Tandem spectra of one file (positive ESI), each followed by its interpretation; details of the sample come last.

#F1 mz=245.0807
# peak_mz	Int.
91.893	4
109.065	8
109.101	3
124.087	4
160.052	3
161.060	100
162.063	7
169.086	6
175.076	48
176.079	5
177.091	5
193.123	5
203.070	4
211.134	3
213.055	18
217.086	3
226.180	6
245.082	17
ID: Composition C14H13O4+; not identified further. RT 4.7 min.
Assigned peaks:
  245.082 precursor
  213.055 C13H9O3+ (CH4O lost)
  175.076 C11H11O2+ (C3H2O2 lost)
  161.060 C10H9O2+ (C4H4O2 lost)
  109.065 C7H9O+
Structure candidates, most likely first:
  COc1cc(C=CC2CC(O)=CC(=O)O2)ccc1O as [M+H-H2O]+ 7%
  COc1ccc(C=Cc2cc(=O)cc(O)o2)cc1 as [M+H]+ (in silico) 4%
  not listed 89%

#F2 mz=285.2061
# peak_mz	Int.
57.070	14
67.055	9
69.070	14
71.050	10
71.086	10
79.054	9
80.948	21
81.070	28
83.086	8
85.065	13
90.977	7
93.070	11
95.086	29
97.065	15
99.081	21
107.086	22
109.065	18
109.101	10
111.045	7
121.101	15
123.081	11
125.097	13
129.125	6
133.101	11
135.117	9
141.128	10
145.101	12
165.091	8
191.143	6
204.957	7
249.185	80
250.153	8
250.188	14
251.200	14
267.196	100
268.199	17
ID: Likely formula C16H28O4 ([M+H]+, ion C16H29O4+). RT 4.5 min.
Assigned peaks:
  267.196 C16H27O3+ (H2O lost)
  249.185 C16H25O2+ (2 H2O lost)
  191.143 C13H19O+ (C3H10O3 lost)
  145.101 C11H13+
  141.128 C9H17O+
  135.117 C10H15+
  133.101 C10H13+
  125.097 C8H13O+
  123.081 C8H11O+
  121.101 C9H13+
  111.045 C6H7O2+
  109.101 C8H13+
  109.065 C7H9O+
  107.086 C8H11+
  99.081 C6H11O+
  97.065 C6H9O+
  95.086 C7H11+
  93.070 C7H9+
  85.065 C5H9O+
  83.086 C6H11+
  81.070 C6H9+
  79.054 C6H7+
  71.086 C5H11+
  71.050 C4H7O+
  69.070 C5H9+
  67.055 C5H7+
  57.070 C4H9+

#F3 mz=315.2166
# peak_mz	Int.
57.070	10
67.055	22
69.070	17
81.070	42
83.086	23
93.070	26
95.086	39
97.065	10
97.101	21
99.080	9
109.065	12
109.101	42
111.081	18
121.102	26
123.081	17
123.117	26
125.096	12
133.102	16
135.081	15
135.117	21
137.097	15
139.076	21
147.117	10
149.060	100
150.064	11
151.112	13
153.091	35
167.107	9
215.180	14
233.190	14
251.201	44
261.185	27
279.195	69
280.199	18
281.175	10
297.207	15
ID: Likely formula C17H30O5 ([M+H]+, ion C17H31O5+). RT 4.3 min.
Assigned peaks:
  297.207 C17H29O4+ (H2O lost)
  281.175 C16H25O4+ (CH6O lost)
  279.195 C17H27O3+ (2 H2O lost)
  261.185 C17H25O2+ (3 H2O lost)
  251.201 C16H27O2+ (CH2O2 + H2O lost)
  233.190 C16H25O+ (CH6O4 lost)
  215.180 C16H23+
  167.107 C10H15O2+
  153.091 C9H13O2+
  151.112 C10H15O+
  149.060 C9H9O2+
  147.117 C11H15+
  139.076 C8H11O2+
  137.097 C9H13O+
  135.117 C10H15+
  135.081 C9H11O+
  133.102 C10H13+
  125.096 C8H13O+
  123.117 C9H15+
  123.081 C8H11O+
  121.102 C9H13+
  111.081 C7H11O+
  109.101 C8H13+
  109.065 C7H9O+
  99.080 C6H11O+
  97.101 C7H13+
  97.065 C6H9O+
  95.086 C7H11+
  93.070 C7H9+
  83.086 C6H11+
  81.070 C6H9+
  69.070 C5H9+
  67.055 C5H7+
  57.070 C4H9+

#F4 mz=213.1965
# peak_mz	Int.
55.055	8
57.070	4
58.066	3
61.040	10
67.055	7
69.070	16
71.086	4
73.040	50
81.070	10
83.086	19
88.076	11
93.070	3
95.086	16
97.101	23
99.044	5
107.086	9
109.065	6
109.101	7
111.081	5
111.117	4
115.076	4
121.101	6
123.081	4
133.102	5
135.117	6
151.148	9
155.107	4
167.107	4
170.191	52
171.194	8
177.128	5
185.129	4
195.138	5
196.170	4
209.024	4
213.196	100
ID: Likely formula C12H24N2O ([M+H]+, ion C12H25N2O+). RT 4.0 min.
Assigned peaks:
  213.196 precursor
  196.170 C12H22NO+ (NH3 lost)
  170.191 C11H24N+ (HNCO lost)
  151.148 C11H19+ (CH6N2O lost)
  135.117 C10H15+ (C2H10N2O lost)
  121.101 C9H13+ (C3H12N2O lost)
  111.117 C8H15+
  111.081 C7H11O+
  109.101 C8H13+
  109.065 C7H9O+
  107.086 C8H11+
  97.101 C7H13+
  95.086 C7H11+
  93.070 C7H9+
  88.076 C4H10NO+
  83.086 C6H11+
  81.070 C6H9+
  73.040 C2H5N2O+
  71.086 C5H11+
  69.070 C5H9+
  67.055 C5H7+
  58.066 C3H8N+
  57.070 C4H9+
  55.055 C4H7+
Structure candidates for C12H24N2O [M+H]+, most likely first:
  C=CCCCCCCCCCNC(N)=O (in silico) 20%
  5-nonyl-4,5-dihydro-1,3-oxazol-2-amine, CCCCCCCCCC1CN=C(N)O1 5%
  not listed 75%

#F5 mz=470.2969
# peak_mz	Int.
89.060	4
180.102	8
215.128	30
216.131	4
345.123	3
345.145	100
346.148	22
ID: Unknown. RT 3.5 min.

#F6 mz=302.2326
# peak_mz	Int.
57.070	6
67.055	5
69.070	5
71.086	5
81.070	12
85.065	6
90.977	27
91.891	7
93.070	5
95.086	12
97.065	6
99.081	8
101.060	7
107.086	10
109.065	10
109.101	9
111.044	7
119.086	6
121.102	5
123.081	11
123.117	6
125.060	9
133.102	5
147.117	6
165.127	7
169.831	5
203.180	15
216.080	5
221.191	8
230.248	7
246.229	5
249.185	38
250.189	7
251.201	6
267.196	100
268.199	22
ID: Likely formula C16H28O4 ([M+NH4]+, ion C16H32NO4+). RT 4.5 min.
Assigned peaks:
  267.196 C16H27O3+ (H2O + NH3 lost)
  249.185 C16H25O2+ (2 H2O + NH3 lost)
  230.248 C14H32NO+ (C2O3 lost)
  221.191 C15H25O+ (CH7NO3 lost)
  203.180 C15H23+ (CH9NO4 lost)
  165.127 C11H17O+
  147.117 C11H15+
  133.102 C10H13+
  125.060 C7H9O2+
  123.117 C9H15+
  123.081 C8H11O+
  121.102 C9H13+
  119.086 C9H11+
  111.044 C6H7O2+
  109.101 C8H13+
  109.065 C7H9O+
  107.086 C8H11+
  101.060 C5H9O2+
  99.081 C6H11O+
  97.065 C6H9O+
  95.086 C7H11+
  93.070 C7H9+
  85.065 C5H9O+
  81.070 C6H9+
  71.086 C5H11+
  69.070 C5H9+
  67.055 C5H7+
  57.070 C4H9+

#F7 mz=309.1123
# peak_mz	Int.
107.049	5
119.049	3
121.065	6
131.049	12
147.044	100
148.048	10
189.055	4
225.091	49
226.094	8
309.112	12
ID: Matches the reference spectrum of Bisdemethoxycurcumin. Formula C19H16O4, ion [M+H]+, structure O=C(C=Cc1ccc(O)cc1)CC(=O)C=Cc1ccc(O)cc1. Ambiguous: 5-hydroxy-1,7-bis(4-hydroxyphenyl)hepta-1,4,6-trien-3-one (O=C(C=Cc1ccc(O)cc1)C=C(O)C=Cc1ccc(O)cc1) fits too. RT 4.6 min.
Assigned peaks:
  309.112 precursor
  225.091 C15H13O2+ (C4H4O2 lost)
  189.055 C11H9O3+
  147.044 C9H7O2+
  131.049 C9H7O+
  121.065 C8H9O+
  119.049 C8H7O+
  107.049 C7H7O+

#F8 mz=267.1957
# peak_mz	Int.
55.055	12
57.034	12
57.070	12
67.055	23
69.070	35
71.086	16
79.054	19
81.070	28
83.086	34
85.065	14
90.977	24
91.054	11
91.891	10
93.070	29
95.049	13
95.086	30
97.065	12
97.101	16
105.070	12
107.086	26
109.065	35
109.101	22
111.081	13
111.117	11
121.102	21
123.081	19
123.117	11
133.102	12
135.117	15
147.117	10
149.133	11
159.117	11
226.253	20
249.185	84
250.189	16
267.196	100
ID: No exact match. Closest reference: FA 18:1;O2 ([M+H-H2O]+ 297.2424), shifted by -30.0470 (-C2H6). That gives C16H27O3+. The formula is firmer than the structure. Co-elutes with F2, which gives this ion as a fragment: possibly formed in the source. RT 4.5 min.
Assigned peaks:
  267.196 precursor
  249.185 C16H25O2+ (H2O lost)
  149.133 C11H17+
  147.117 C11H15+
  135.117 C10H15+
  133.102 C10H13+
  123.117 C9H15+
  123.081 C8H11O+
  121.102 C9H13+
  111.117 C8H15+
  111.081 C7H11O+
  109.101 C8H13+
  109.065 C7H9O+
  107.086 C8H11+
  105.070 C8H9+
  97.101 C7H13+
  97.065 C6H9O+
  95.086 C7H11+
  95.049 C6H7O+
  93.070 C7H9+
  91.054 C7H7+
  85.065 C5H9O+
  83.086 C6H11+
  81.070 C6H9+
  79.054 C6H7+
  71.086 C5H11+
  69.070 C5H9+
  67.055 C5H7+
  57.070 C4H9+
  57.034 C3H5O+
  55.055 C4H7+

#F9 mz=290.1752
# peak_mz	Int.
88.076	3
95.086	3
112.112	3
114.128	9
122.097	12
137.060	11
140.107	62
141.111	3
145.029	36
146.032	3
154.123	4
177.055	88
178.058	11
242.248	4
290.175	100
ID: Composition C17H24NO3+; not identified further. Class: Cinnamic acids and derivatives. RT 4.5 min.
Assigned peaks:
  290.175 precursor
  177.055 C10H9O3+
  154.123 C9H16NO+
  145.029 C9H5O2+
  140.107 C8H14NO+
  137.060 C8H9O2+
  122.097 C8H12N+
  114.128 C7H16N+

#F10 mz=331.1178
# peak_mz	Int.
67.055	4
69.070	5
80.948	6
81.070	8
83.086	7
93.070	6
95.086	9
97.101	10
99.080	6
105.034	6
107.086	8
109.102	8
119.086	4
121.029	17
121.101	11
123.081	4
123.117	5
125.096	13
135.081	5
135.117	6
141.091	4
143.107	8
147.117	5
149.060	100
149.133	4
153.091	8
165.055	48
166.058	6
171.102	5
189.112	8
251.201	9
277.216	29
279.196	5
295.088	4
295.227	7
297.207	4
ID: Likely formula C18H18O6 ([M+H]+, ion C18H19O6+). RT 4.4 min.
Assigned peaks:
  165.055 C9H9O3+
  153.091 C9H13O2+
  149.060 C9H9O2+
  147.117 C11H15+
  141.091 C8H13O2+
  135.117 C10H15+
  135.081 C9H11O+
  125.096 C8H13O+
  121.101 C9H13+
  121.029 C7H5O2+
  119.086 C9H11+
  109.102 C8H13+
  107.086 C8H11+
  105.034 C7H5O+
  99.080 C6H11O+
  97.101 C7H13+
  95.086 C7H11+
  93.070 C7H9+
  83.086 C6H11+
  81.070 C6H9+
  69.070 C5H9+
  67.055 C5H7+
Structure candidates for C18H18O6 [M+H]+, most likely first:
  O=C(OCCOCCOC(=O)c1ccc(O)cc1)c1ccccc1 (in silico) 15%
  O=C(OCCOCCOC(=O)c1ccccc1O)c1ccccc1 (in silico) 3%
  not listed 82%

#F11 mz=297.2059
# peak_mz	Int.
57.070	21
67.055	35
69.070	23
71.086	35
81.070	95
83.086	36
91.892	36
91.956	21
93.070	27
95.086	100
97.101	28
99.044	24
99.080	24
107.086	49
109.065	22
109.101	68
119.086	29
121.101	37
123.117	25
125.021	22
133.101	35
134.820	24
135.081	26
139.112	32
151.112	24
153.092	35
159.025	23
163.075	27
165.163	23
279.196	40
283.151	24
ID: Composition C17H29O4+; not identified further. RT 4.3 min.
Assigned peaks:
  279.196 C17H27O3+ (H2O lost)
  165.163 C12H21+
  163.075 C10H11O2+
  153.092 C9H13O2+
  151.112 C10H15O+
  139.112 C9H15O+
  135.081 C9H11O+
  133.101 C10H13+
  123.117 C9H15+
  121.101 C9H13+
  119.086 C9H11+
  109.101 C8H13+
  109.065 C7H9O+
  107.086 C8H11+
  99.080 C6H11O+
  99.044 C5H7O2+
  97.101 C7H13+
  95.086 C7H11+
  93.070 C7H9+
  83.086 C6H11+
  81.070 C6H9+
  71.086 C5H11+
  69.070 C5H9+
  67.055 C5H7+
  57.070 C4H9+

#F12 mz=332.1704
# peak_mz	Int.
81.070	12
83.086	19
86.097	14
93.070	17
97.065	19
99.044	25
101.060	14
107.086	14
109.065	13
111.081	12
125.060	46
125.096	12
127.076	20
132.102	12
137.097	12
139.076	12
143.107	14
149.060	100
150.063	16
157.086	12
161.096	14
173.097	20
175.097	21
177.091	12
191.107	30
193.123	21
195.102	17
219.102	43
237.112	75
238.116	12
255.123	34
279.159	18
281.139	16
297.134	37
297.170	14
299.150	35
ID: Likely formula C15H22O7 ([M+NH4]+, ion C15H26NO7+). RT 3.2 min.
Assigned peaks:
  297.134 C15H21O6+ (H2O + NH3 lost)
  255.123 C13H19O5+ (C2H7NO2 lost)
  237.112 C13H17O4+ (C2H9NO3 lost)
  219.102 C13H15O3+
  195.102 C11H15O3+
  193.123 C12H17O2+
  191.107 C12H15O2+
  177.091 C11H13O2+
  175.097 C8H15O4+
  173.097 C12H13O+
  161.096 C11H13O+
  157.086 C8H13O3+
  149.060 C9H9O2+
  143.107 C8H15O2+
  139.076 C8H11O2+
  137.097 C9H13O+
  127.076 C7H11O2+
  125.096 C8H13O+
  125.060 C7H9O2+
  111.081 C7H11O+
  109.065 C7H9O+
  107.086 C8H11+
  101.060 C5H9O2+
  99.044 C5H7O2+
  97.065 C6H9O+
  93.070 C7H9+
  83.086 C6H11+
  81.070 C6H9+

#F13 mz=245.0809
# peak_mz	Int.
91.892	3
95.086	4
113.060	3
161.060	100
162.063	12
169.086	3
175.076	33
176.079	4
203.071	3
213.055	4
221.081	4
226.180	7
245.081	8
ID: Composition C14H13O4+; not identified further. RT 3.9 min.
Assigned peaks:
  245.081 precursor
  175.076 C11H11O2+ (C3H2O2 lost)
  161.060 C10H9O2+ (C4H4O2 lost)
Structure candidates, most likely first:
  COc1cc(C=CC2CC(O)=CC(=O)O2)ccc1O as [M+H-H2O]+ 8%
  COc1ccc(C=Cc2cc(=O)cc(O)o2)cc1 as [M+H]+ (in silico) 4%
  not listed 88%

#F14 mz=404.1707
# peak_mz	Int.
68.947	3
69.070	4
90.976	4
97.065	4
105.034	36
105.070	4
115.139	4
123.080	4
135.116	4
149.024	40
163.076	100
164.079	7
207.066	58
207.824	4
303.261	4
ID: Likely formula C21H22O7 ([M+NH4]+, ion C21H26NO7+). Class: Benzene and substituted derivatives. RT 4.9 min.
Assigned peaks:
  207.066 C11H11O4+
  163.076 C10H11O2+
  149.024 C8H5O3+
  123.080 C8H11O+
  105.034 C7H5O+
  69.070 C5H9+

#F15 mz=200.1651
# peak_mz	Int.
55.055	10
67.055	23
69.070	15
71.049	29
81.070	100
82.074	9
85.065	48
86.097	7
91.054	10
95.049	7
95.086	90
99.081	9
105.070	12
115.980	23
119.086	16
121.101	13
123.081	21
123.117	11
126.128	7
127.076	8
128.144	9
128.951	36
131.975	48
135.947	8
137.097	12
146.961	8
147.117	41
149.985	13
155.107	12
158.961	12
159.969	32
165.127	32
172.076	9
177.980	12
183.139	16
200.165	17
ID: Composition C11H22NO2+; not identified further. RT 3.5 min.
Assigned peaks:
  200.165 precursor
  183.139 C11H19O2+ (NH3 lost)
  165.127 C11H17O+ (H2O + NH3 lost)
  155.107 C9H15O2+ (C2H7N lost)
  147.117 C11H15+ (2 H2O + NH3 lost)
  137.097 C9H13O+ (C2H9NO lost)
  127.076 C7H11O2+ (C4H11N lost)
  123.117 C9H15+ (C2H7NO2 lost)
  123.081 C8H11O+ (C3H11NO lost)
  121.101 C9H13+ (C2H9NO2 lost)
  119.086 C9H11+ (C2H11NO2 lost)
  105.070 C8H9+ (C3H13NO2 lost)
  99.081 C6H11O+
  95.086 C7H11+
  95.049 C6H7O+
  91.054 C7H7+
  85.065 C5H9O+
  81.070 C6H9+
  71.049 C4H7O+
  69.070 C5H9+
  67.055 C5H7+
  55.055 C4H7+

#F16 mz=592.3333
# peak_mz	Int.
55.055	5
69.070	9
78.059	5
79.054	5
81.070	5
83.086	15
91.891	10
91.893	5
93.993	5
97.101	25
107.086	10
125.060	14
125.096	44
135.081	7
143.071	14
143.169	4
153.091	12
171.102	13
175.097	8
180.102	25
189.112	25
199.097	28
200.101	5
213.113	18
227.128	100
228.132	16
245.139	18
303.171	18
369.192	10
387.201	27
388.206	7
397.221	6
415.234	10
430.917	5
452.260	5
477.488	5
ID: Composition C28H50NO12+; not identified further. Class: Glycerolipids. RT 4.5 min.
Assigned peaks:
  415.234 C21H35O8+
  387.201 C19H31O8+
  369.192 C19H29O7+
  245.139 C12H21O5+
  227.128 C12H19O4+
  213.113 C11H17O4+
  199.097 C10H15O4+
  189.112 C9H17O4+
  180.102 C10H14NO2+
  175.097 C8H15O4+
  171.102 C9H15O3+
  153.091 C9H13O2+
  143.071 C7H11O3+
  135.081 C9H11O+
  125.096 C8H13O+
  125.060 C7H9O2+
  107.086 C8H11+
  97.101 C7H13+
  83.086 C6H11+
  81.070 C6H9+
  79.054 C6H7+
  69.070 C5H9+
  55.055 C4H7+

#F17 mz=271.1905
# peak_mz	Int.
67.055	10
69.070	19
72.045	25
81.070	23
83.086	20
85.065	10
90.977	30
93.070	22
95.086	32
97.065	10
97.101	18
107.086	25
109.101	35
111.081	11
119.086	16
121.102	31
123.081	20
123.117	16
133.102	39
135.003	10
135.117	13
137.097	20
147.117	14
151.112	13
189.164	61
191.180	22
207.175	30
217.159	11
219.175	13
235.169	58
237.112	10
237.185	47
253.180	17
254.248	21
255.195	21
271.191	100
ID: Composition C15H27O4+; not identified further. RT 4.6 min.
Assigned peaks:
  271.191 precursor
  253.180 C15H25O3+ (H2O lost)
  235.169 C15H23O2+ (2 H2O lost)
  217.159 C15H21O+ (3 H2O lost)
  207.175 C14H23O+ (CH2O2 + H2O lost)
  191.180 C14H23+ (CH4O4 lost)
  189.164 C14H21+ (CH6O4 lost)
  151.112 C10H15O+
  147.117 C11H15+
  137.097 C9H13O+
  135.117 C10H15+
  133.102 C10H13+
  123.117 C9H15+
  123.081 C8H11O+
  121.102 C9H13+
  119.086 C9H11+
  111.081 C7H11O+
  109.101 C8H13+
  107.086 C8H11+
  97.101 C7H13+
  97.065 C6H9O+
  95.086 C7H11+
  93.070 C7H9+
  85.065 C5H9O+
  83.086 C6H11+
  81.070 C6H9+
  69.070 C5H9+
  67.055 C5H7+

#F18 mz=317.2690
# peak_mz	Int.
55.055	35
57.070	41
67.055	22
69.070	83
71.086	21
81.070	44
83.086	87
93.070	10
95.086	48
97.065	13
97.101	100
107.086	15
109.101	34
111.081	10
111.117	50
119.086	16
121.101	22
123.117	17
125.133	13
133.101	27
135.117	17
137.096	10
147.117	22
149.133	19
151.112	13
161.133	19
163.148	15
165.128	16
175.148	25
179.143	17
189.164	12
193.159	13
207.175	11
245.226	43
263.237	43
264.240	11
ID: Likely formula C18H36O4 ([M+H]+, ion C18H37O4+). Class: Fatty Acyls. RT 4.7 min.
Assigned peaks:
  263.237 C18H31O+ (3 H2O lost)
  245.226 C18H29+ (H8O4 lost)
  165.128 C11H17O+
  163.148 C12H19+
  161.133 C12H17+
  151.112 C10H15O+
  149.133 C11H17+
  147.117 C11H15+
  137.096 C9H13O+
  135.117 C10H15+
  133.101 C10H13+
  125.133 C9H17+
  123.117 C9H15+
  121.101 C9H13+
  119.086 C9H11+
  111.117 C8H15+
  111.081 C7H11O+
  109.101 C8H13+
  107.086 C8H11+
  97.101 C7H13+
  97.065 C6H9O+
  95.086 C7H11+
  93.070 C7H9+
  83.086 C6H11+
  81.070 C6H9+
  71.086 C5H11+
  69.070 C5H9+
  67.055 C5H7+
  57.070 C4H9+
  55.055 C4H7+

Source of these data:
Species: Homo sapiens
Instrument: Q Exactive
Study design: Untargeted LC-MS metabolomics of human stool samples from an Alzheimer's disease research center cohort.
Material: stool
Project: U19 Stanford ADRC Samples
Repository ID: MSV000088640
